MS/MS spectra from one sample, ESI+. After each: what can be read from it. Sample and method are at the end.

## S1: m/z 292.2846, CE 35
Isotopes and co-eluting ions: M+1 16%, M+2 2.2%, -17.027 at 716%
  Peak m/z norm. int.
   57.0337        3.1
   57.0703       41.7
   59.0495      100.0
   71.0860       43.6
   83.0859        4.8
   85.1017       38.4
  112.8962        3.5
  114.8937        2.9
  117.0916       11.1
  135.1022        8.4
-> C16H38NO3+; most likely C16H34O3 as [M+NH4]+. No structure assigned. RT = 1338 s.
Annotated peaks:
  m/z 135.1022 C6H15O3+
  m/z 117.0916 C6H13O2+
  m/z 85.1017 C6H13+
  m/z 83.0859 C6H11+
  m/z 71.0860 C5H11+
  m/z 59.0495 C3H7O+
  m/z 57.0703 C4H9+

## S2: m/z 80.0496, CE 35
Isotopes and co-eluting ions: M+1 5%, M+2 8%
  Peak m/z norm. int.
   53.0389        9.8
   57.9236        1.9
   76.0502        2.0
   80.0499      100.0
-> Composition C5H6N+; not identified further. RT = 1348 s.
Annotated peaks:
  m/z 80.0499 precursor
  m/z 53.0389 C4H5+

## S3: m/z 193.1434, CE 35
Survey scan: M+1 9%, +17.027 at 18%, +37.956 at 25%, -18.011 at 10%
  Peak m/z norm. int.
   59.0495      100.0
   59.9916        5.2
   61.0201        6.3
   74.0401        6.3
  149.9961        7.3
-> Composition C9H21O4+; not identified further. RT = 1328 s.
Annotated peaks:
  m/z 59.0495 C3H7O+

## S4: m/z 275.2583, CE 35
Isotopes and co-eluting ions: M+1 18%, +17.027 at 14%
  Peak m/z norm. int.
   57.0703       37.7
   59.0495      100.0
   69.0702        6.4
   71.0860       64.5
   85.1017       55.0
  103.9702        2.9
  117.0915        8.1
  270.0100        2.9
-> C16H35O3+; most likely C16H34O3 as [M+H]+. No structure assigned. RT = 1348 s.
Annotated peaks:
  m/z 117.0915 C6H13O2+
  m/z 85.1017 C6H13+
  m/z 71.0860 C5H11+
  m/z 69.0702 C5H9+
  m/z 59.0495 C3H7O+
  m/z 57.0703 C4H9+
Chance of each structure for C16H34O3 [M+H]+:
  1-(1-decoxypropan-2-yloxy)propan-2-ol, CCCCCCCCCCOCC(C)OCC(C)O 0.11
  CC(C)CCCC(C)CCOCC(C)OCC(C)O (in silico) 0.08
  other 0.81

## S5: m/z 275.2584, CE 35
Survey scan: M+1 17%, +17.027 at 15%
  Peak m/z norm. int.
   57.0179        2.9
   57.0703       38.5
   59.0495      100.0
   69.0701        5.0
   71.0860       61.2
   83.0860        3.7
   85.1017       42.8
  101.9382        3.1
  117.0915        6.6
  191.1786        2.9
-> C16H35O3+; most likely C16H34O3 as [M+H]+. No structure assigned. RT = 1332 s.
Annotated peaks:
  m/z 117.0915 C6H13O2+
  m/z 85.1017 C6H13+
  m/z 71.0860 C5H11+
  m/z 69.0701 C5H9+
  m/z 59.0495 C3H7O+
  m/z 57.0703 C4H9+
Chance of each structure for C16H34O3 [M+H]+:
  1-(1-decoxypropan-2-yloxy)propan-2-ol, CCCCCCCCCCOCC(C)OCC(C)O 0.11
  CC(C)CCCC(C)CCOCC(C)OCC(C)O (in silico) 0.08
  other 0.81

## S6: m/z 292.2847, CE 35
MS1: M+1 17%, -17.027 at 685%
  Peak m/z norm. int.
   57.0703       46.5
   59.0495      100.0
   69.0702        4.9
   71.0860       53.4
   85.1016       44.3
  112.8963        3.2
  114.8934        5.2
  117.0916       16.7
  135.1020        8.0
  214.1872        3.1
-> C16H38NO3+; most likely C16H34O3 as [M+NH4]+. No structure assigned. RT = 1333 s.
Annotated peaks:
  m/z 135.1020 C6H15O3+
  m/z 117.0916 C6H13O2+
  m/z 85.1016 C6H13+
  m/z 71.0860 C5H11+
  m/z 69.0702 C5H9+
  m/z 59.0495 C3H7O+
  m/z 57.0703 C4H9+

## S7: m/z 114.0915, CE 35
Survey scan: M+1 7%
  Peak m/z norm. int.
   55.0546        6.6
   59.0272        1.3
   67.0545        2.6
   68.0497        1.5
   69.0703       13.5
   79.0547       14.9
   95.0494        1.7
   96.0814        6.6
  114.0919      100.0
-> Composition C6H12NO+; not identified further. RT = 1337 s.
Annotated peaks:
  m/z 114.0919 precursor
  m/z 96.0814 C6H10N+
  m/z 79.0547 C6H7+
  m/z 69.0703 C5H9+
  m/z 68.0497 C4H6N+
  m/z 67.0545 C5H7+
  m/z 55.0546 C4H7+

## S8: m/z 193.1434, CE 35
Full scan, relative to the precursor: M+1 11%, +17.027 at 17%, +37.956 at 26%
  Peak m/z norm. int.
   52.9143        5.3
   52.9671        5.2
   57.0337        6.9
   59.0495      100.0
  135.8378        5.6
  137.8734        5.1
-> Composition C9H21O4+; not identified further. RT = 1354 s.
Annotated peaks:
  m/z 59.0495 C3H7O+
  m/z 57.0337 C3H5O+
Chance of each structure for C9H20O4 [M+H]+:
  2-[2-(2-hydroxypropoxy)propoxy]propan-1-ol, CC(O)COC(C)COC(C)CO 0.20
  CC(CO)OCCCOCCCO (in silico) 0.04
  2-[2-(1-hydroxypropan-2-yloxy)propoxy]propan-1-ol, CC(CO)OCC(C)OC(C)CO 0.03
  other 0.73

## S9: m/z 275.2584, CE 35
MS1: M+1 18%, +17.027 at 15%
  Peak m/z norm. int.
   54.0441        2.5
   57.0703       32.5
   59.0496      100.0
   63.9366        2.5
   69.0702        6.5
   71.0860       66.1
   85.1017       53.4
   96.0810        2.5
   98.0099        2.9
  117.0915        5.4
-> C16H35O3+; most likely C16H34O3 as [M+H]+. No structure assigned. RT = 1342 s.
Annotated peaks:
  m/z 117.0915 C6H13O2+
  m/z 85.1017 C6H13+
  m/z 71.0860 C5H11+
  m/z 69.0702 C5H9+
  m/z 59.0496 C3H7O+
  m/z 57.0703 C4H9+
Chance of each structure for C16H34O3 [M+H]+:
  1-(1-decoxypropan-2-yloxy)propan-2-ol, CCCCCCCCCCOCC(C)OCC(C)O 0.11
  CC(C)CCCC(C)CCOCC(C)OCC(C)O (in silico) 0.08
  other 0.81

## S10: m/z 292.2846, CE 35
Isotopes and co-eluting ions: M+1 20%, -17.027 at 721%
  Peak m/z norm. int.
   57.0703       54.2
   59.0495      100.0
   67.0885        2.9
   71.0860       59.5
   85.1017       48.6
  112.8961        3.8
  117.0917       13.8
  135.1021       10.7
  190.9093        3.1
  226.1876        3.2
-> C16H38NO3+; most likely C16H34O3 as [M+NH4]+. No structure assigned. RT = 1327 s.
Annotated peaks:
  m/z 135.1021 C6H15O3+
  m/z 117.0917 C6H13O2+
  m/z 85.1017 C6H13+
  m/z 71.0860 C5H11+
  m/z 59.0495 C3H7O+
  m/z 57.0703 C4H9+

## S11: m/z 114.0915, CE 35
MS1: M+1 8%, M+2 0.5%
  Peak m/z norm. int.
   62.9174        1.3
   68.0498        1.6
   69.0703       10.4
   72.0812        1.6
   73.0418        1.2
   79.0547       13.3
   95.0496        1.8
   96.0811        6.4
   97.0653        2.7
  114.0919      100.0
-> C6H12NO+; most likely C6H11NO as [M+H]+. No structure assigned. RT = 1328 s.
Annotated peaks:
  m/z 114.0919 precursor
  m/z 97.0653 C6H9O+
  m/z 96.0811 C6H10N+
  m/z 79.0547 C6H7+
  m/z 72.0812 C4H10N+
  m/z 69.0703 C5H9+
  m/z 68.0498 C4H6N+
Chance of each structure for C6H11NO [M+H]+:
  Caprolactam, OC1=NCCCCC1 0.36
  other 0.64

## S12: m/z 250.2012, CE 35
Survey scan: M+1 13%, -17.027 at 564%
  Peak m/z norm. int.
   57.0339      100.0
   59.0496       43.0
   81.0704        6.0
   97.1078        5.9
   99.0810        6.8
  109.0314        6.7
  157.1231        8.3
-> Ion formula probably C12H28NO4+. RT = 1341 s.
Annotated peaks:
  m/z 157.1231 C9H17O2+
  m/z 99.0810 C6H11O+
  m/z 81.0704 C6H9+
  m/z 59.0496 C3H7O+
  m/z 57.0339 C3H5O+

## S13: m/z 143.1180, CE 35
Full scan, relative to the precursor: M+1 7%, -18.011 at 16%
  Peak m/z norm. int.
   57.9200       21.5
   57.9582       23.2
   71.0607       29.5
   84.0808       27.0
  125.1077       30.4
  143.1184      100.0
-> C7H15N2O+; most likely C7H14N2O as [M+H]+. No structure assigned. RT = 1323 s.
Annotated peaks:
  m/z 143.1184 precursor
  m/z 125.1077 C7H13N2+
  m/z 84.0808 C5H10N+
  m/z 71.0607 C3H7N2+
Chance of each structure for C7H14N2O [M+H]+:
  CCC(O)CN(C#N)CC (in silico) 0.10
  3-(3-hydroxybutan-2-ylamino)propanenitrile, CC(O)C(C)NCCC#N 0.06
  3-imidazolidin-4-ylbutan-2-one, CC(=O)C(C)C1CNCN1 0.05
  other 0.79

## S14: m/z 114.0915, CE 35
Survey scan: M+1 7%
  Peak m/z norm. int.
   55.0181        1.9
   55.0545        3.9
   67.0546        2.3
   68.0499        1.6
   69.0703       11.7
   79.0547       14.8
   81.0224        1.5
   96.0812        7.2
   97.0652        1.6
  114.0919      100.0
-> Composition C6H12NO+; not identified further. RT = 1343 s.
Annotated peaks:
  m/z 114.0919 precursor
  m/z 97.0652 C6H9O+
  m/z 96.0812 C6H10N+
  m/z 79.0547 C6H7+
  m/z 69.0703 C5H9+
  m/z 68.0499 C4H6N+
  m/z 67.0546 C5H7+
  m/z 55.0545 C4H7+
  m/z 55.0181 C3H3O+

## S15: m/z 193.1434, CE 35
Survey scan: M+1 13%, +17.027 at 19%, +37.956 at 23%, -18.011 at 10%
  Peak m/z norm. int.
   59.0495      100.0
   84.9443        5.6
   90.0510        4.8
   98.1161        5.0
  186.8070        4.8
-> Composition C9H21O4+; not identified further. RT = 1333 s.
Annotated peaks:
  m/z 59.0495 C3H7O+

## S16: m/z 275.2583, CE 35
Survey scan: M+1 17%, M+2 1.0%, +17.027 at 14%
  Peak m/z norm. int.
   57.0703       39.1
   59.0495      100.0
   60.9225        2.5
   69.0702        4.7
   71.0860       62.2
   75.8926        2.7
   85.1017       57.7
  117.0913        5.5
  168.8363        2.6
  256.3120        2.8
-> C16H35O3+; most likely C16H34O3 as [M+H]+. No structure assigned. RT = 1353 s.
Annotated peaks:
  m/z 117.0913 C6H13O2+
  m/z 85.1017 C6H13+
  m/z 71.0860 C5H11+
  m/z 69.0702 C5H9+
  m/z 59.0495 C3H7O+
  m/z 57.0703 C4H9+
Chance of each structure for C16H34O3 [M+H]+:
  1-(1-decoxypropan-2-yloxy)propan-2-ol, CCCCCCCCCCOCC(C)OCC(C)O 0.11
  CC(C)CCCC(C)CCOCC(C)OCC(C)O (in silico) 0.08
  other 0.81

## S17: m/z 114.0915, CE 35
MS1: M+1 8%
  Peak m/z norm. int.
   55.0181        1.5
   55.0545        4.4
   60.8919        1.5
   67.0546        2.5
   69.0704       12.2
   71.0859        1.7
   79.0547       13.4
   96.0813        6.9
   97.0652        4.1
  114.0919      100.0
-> Composition C6H12NO+; not identified further. RT = 1332 s.
Annotated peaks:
  m/z 114.0919 precursor
  m/z 97.0652 C6H9O+
  m/z 96.0813 C6H10N+
  m/z 79.0547 C6H7+
  m/z 71.0859 C5H11+
  m/z 69.0704 C5H9+
  m/z 67.0546 C5H7+
  m/z 55.0545 C4H7+
  m/z 55.0181 C3H3O+

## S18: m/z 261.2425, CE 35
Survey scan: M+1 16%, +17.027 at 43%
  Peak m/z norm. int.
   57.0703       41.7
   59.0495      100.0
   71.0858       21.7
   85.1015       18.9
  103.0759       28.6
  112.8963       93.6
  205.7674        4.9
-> C15H33O3+; most likely C15H32O3 as [M+H]+. No structure assigned. RT = 1332 s.
Annotated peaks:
  m/z 103.0759 C5H11O2+
  m/z 85.1015 C6H13+
  m/z 71.0858 C5H11+
  m/z 59.0495 C3H7O+
  m/z 57.0703 C4H9+
Chance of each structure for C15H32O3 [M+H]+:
  1-[2-(2-methoxyethoxy)ethoxy]decane, CCCCCCCCCCOCCOCCOC 0.45
  other 0.55

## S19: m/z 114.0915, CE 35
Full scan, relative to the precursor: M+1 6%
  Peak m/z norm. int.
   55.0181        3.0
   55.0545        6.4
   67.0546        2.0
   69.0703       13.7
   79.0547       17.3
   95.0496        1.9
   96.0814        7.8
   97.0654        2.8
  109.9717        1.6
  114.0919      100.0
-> Composition C6H12NO+; not identified further. RT = 1353 s.
Annotated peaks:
  m/z 114.0919 precursor
  m/z 97.0654 C6H9O+
  m/z 96.0814 C6H10N+
  m/z 79.0547 C6H7+
  m/z 69.0703 C5H9+
  m/z 67.0546 C5H7+
  m/z 55.0545 C4H7+
  m/z 55.0181 C3H3O+

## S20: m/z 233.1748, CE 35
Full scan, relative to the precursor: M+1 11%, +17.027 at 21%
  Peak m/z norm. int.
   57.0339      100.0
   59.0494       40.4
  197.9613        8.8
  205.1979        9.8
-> Composition C12H25O4+; not identified further. RT = 1327 s.
Annotated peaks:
  m/z 59.0494 C3H7O+
  m/z 57.0339 C3H5O+
Chance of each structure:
  3-[3-(3-prop-2-enoxypropoxy)propoxy]propan-1-ol, C=CCOCCCOCCCOCCCO as [M+H]+ 0.06
  Tetrapropylene glycol, CC(O)COC(C)COC(C)COC(C)CO as [M+H-H2O]+ 0.06
  CC=COC(C)COCC(C)OCC(C)O as [M+H]+ (in silico) 0.03
  other 0.85

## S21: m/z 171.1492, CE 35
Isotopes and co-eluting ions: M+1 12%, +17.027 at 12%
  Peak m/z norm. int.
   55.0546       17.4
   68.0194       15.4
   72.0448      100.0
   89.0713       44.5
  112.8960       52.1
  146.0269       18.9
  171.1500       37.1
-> C9H19N2O+; most likely C9H18N2O as [M+H]+. No structure assigned. RT = 1340 s.
Annotated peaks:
  m/z 171.1500 precursor
  m/z 89.0713 C3H9N2O+
  m/z 72.0448 C3H6NO+
  m/z 55.0546 C4H7+
Chance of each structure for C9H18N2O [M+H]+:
  3-Cyclohexyl-1,1-dimethylurea, CN(C)C(=O)NC1CCCCC1 0.25
  other 0.75

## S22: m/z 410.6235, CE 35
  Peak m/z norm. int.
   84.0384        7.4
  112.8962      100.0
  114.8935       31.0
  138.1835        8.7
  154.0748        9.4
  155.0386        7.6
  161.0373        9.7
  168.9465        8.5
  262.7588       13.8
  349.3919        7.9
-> Not annotated. RT = 1331 s

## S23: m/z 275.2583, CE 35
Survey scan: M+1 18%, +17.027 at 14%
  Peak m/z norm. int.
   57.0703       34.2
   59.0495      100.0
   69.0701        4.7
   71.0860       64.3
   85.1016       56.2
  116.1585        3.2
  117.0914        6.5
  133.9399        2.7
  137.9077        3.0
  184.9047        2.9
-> C16H35O3+; most likely C16H34O3 as [M+H]+. No structure assigned. RT = 1337 s.
Annotated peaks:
  m/z 117.0914 C6H13O2+
  m/z 85.1016 C6H13+
  m/z 71.0860 C5H11+
  m/z 69.0701 C5H9+
  m/z 59.0495 C3H7O+
  m/z 57.0703 C4H9+
Chance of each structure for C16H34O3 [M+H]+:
  1-(1-decoxypropan-2-yloxy)propan-2-ol, CCCCCCCCCCOCC(C)OCC(C)O 0.11
  CC(C)CCCC(C)CCOCC(C)OCC(C)O (in silico) 0.08
  other 0.81

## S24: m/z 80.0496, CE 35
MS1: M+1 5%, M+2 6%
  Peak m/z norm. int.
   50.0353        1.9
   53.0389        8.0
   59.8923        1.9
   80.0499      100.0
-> Composition C5H6N+; not identified further. RT = 1333 s.
Annotated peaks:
  m/z 80.0499 precursor
  m/z 53.0389 C4H5+

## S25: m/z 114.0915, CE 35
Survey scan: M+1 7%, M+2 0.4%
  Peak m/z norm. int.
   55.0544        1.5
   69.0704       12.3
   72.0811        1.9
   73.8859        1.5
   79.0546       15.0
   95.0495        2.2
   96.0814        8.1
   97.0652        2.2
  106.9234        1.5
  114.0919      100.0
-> Composition C6H12NO+; not identified further. RT = 1325 s.
Annotated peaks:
  m/z 114.0919 precursor
  m/z 97.0652 C6H9O+
  m/z 96.0814 C6H10N+
  m/z 79.0546 C6H7+
  m/z 72.0811 C4H10N+
  m/z 69.0704 C5H9+
  m/z 55.0544 C4H7+

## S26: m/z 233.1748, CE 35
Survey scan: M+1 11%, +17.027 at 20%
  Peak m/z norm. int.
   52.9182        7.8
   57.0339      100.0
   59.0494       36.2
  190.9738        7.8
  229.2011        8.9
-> Composition C12H25O4+; not identified further. RT = 1348 s.
Annotated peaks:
  m/z 59.0494 C3H7O+
  m/z 57.0339 C3H5O+
Chance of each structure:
  3-[3-(3-prop-2-enoxypropoxy)propoxy]propan-1-ol, C=CCOCCCOCCCOCCCO as [M+H]+ 0.10
  Tetrapropylene glycol, CC(O)COC(C)COC(C)COC(C)CO as [M+H-H2O]+ 0.05
  other 0.85

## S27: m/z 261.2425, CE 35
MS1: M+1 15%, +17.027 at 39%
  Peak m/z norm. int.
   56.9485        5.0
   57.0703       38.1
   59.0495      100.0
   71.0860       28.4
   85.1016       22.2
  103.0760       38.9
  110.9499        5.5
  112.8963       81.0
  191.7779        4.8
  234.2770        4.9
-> C15H33O3+; most likely C15H32O3 as [M+H]+. No structure assigned. RT = 1353 s.
Annotated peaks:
  m/z 103.0760 C5H11O2+
  m/z 85.1016 C6H13+
  m/z 71.0860 C5H11+
  m/z 59.0495 C3H7O+
  m/z 57.0703 C4H9+
Chance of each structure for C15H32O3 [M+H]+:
  1-[2-(2-methoxyethoxy)ethoxy]decane, CCCCCCCCCCOCCOCCOC 0.45
  other 0.55

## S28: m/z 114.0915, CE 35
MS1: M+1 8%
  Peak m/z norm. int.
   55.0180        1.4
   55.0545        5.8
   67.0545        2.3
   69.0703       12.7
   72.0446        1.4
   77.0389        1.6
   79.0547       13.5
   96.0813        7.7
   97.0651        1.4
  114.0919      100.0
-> Composition C6H12NO+; not identified further. RT = 1358 s.
Annotated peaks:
  m/z 114.0919 precursor
  m/z 97.0651 C6H9O+
  m/z 96.0813 C6H10N+
  m/z 79.0547 C6H7+
  m/z 72.0446 C3H6NO+
  m/z 69.0703 C5H9+
  m/z 67.0545 C5H7+
  m/z 55.0545 C4H7+
  m/z 55.0180 C3H3O+

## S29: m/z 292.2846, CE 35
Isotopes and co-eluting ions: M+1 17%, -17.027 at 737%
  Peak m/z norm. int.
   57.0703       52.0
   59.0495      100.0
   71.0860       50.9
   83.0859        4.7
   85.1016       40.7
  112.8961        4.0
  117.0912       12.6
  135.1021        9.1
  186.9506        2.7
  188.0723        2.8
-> C16H38NO3+; most likely C16H34O3 as [M+NH4]+. No structure assigned. RT = 1354 s.
Annotated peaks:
  m/z 135.1021 C6H15O3+
  m/z 117.0912 C6H13O2+
  m/z 85.1016 C6H13+
  m/z 83.0859 C6H11+
  m/z 71.0860 C5H11+
  m/z 59.0495 C3H7O+
  m/z 57.0703 C4H9+

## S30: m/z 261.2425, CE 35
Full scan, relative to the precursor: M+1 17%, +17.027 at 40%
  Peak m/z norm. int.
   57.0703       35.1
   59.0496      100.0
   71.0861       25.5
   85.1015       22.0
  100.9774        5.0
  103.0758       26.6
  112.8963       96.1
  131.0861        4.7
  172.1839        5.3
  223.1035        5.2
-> C15H33O3+; most likely C15H32O3 as [M+H]+. No structure assigned. Class: Organooxygen compounds. RT = 1348 s.
Annotated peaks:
  m/z 103.0758 C5H11O2+
  m/z 85.1015 C6H13+
  m/z 71.0861 C5H11+
  m/z 59.0496 C3H7O+
  m/z 57.0703 C4H9+
Chance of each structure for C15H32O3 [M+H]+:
  1-[2-(2-methoxyethoxy)ethoxy]decane, CCCCCCCCCCOCCOCCOC 0.45
  other 0.55

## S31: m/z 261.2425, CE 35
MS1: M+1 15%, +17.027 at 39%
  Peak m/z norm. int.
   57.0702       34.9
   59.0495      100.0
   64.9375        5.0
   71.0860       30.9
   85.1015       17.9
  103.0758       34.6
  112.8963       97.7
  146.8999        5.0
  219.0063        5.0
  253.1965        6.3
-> C15H33O3+; most likely C15H32O3 as [M+H]+. No structure assigned. RT = 1343 s.
Annotated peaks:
  m/z 103.0758 C5H11O2+
  m/z 85.1015 C6H13+
  m/z 71.0860 C5H11+
  m/z 59.0495 C3H7O+
  m/z 57.0702 C4H9+
Chance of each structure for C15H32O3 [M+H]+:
  1-[2-(2-methoxyethoxy)ethoxy]decane, CCCCCCCCCCOCCOCCOC 0.45
  other 0.55

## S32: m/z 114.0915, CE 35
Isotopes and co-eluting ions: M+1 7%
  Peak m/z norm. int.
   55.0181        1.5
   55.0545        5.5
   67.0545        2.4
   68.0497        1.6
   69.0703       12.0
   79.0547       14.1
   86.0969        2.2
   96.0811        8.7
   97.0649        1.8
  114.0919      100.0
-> Composition C6H12NO+; not identified further. RT = 1348 s.
Annotated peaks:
  m/z 114.0919 precursor
  m/z 97.0649 C6H9O+
  m/z 96.0811 C6H10N+
  m/z 86.0969 C5H12N+
  m/z 79.0547 C6H7+
  m/z 69.0703 C5H9+
  m/z 68.0497 C4H6N+
  m/z 67.0545 C5H7+
  m/z 55.0545 C4H7+
  m/z 55.0181 C3H3O+

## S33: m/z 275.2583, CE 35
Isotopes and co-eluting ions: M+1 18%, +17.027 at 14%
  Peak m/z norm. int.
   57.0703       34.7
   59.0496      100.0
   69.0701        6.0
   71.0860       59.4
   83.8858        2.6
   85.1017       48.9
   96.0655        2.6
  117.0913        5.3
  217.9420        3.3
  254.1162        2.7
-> C16H35O3+; most likely C16H34O3 as [M+H]+. No structure assigned. RT = 1358 s.
Annotated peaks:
  m/z 117.0913 C6H13O2+
  m/z 85.1017 C6H13+
  m/z 71.0860 C5H11+
  m/z 69.0701 C5H9+
  m/z 59.0496 C3H7O+
  m/z 57.0703 C4H9+
Chance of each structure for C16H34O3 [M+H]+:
  1-(1-decoxypropan-2-yloxy)propan-2-ol, CCCCCCCCCCOCC(C)OCC(C)O 0.11
  CC(C)CCCC(C)CCOCC(C)OCC(C)O (in silico) 0.08
  other 0.81

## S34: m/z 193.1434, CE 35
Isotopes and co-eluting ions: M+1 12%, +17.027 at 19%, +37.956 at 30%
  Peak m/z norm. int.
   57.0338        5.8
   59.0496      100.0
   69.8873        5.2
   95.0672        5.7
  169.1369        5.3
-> Composition C9H21O4+; not identified further. RT = 1322 s.
Annotated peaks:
  m/z 59.0496 C3H7O+
  m/z 57.0338 C3H5O+
Chance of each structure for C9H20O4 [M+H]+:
  2-[2-(2-hydroxypropoxy)propoxy]propan-1-ol, CC(O)COC(C)COC(C)CO 0.30
  CC(CO)OCCCOCCCO (in silico) 0.03
  other 0.67

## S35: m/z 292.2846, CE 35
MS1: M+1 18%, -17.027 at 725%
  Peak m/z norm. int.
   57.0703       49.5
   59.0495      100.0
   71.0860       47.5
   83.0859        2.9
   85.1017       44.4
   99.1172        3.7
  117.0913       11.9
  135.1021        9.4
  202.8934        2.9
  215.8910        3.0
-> C16H38NO3+; most likely C16H34O3 as [M+NH4]+. No structure assigned. RT = 1349 s.
Annotated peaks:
  m/z 135.1021 C6H15O3+
  m/z 117.0913 C6H13O2+
  m/z 85.1017 C6H13+
  m/z 71.0860 C5H11+
  m/z 59.0495 C3H7O+
  m/z 57.0703 C4H9+

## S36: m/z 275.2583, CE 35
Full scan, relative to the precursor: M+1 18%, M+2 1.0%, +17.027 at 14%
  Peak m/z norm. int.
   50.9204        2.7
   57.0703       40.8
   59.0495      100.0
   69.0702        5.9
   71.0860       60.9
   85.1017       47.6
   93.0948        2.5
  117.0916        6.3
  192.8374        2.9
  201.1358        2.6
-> C16H35O3+; most likely C16H34O3 as [M+H]+. No structure assigned. RT = 1326 s.
Annotated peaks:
  m/z 117.0916 C6H13O2+
  m/z 85.1017 C6H13+
  m/z 71.0860 C5H11+
  m/z 69.0702 C5H9+
  m/z 59.0495 C3H7O+
  m/z 57.0703 C4H9+
Chance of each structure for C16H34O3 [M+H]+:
  1-(1-decoxypropan-2-yloxy)propan-2-ol, CCCCCCCCCCOCC(C)OCC(C)O 0.11
  CC(C)CCCC(C)CCOCC(C)OCC(C)O (in silico) 0.08
  other 0.81

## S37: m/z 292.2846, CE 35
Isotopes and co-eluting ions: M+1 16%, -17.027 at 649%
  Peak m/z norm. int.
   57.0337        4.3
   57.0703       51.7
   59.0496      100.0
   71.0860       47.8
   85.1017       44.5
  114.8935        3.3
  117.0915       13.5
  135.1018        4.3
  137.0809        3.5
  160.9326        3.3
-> C16H38NO3+; most likely C16H34O3 as [M+NH4]+. No structure assigned. RT = 1343 s.
Annotated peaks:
  m/z 135.1018 C6H15O3+
  m/z 117.0915 C6H13O2+
  m/z 85.1017 C6H13+
  m/z 71.0860 C5H11+
  m/z 59.0496 C3H7O+
  m/z 57.0703 C4H9+
  m/z 57.0337 C3H5O+

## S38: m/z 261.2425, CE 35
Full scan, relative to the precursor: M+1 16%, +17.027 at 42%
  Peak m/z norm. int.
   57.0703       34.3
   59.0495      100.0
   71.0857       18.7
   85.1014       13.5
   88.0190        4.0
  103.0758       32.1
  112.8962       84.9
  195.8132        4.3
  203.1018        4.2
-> C15H33O3+; most likely C15H32O3 as [M+H]+. No structure assigned. RT = 1327 s.
Annotated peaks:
  m/z 103.0758 C5H11O2+
  m/z 85.1014 C6H13+
  m/z 71.0857 C5H11+
  m/z 59.0495 C3H7O+
  m/z 57.0703 C4H9+
Chance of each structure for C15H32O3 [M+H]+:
  1-[2-(2-methoxyethoxy)ethoxy]decane, CCCCCCCCCCOCCOCCOC 0.45
  other 0.55

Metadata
Species: Vibrio cholerae
MS platform: Thermo Fusion Orbitrap
Material: bacterial cells
Strain: N16961 background
Method: hilic pos
Sample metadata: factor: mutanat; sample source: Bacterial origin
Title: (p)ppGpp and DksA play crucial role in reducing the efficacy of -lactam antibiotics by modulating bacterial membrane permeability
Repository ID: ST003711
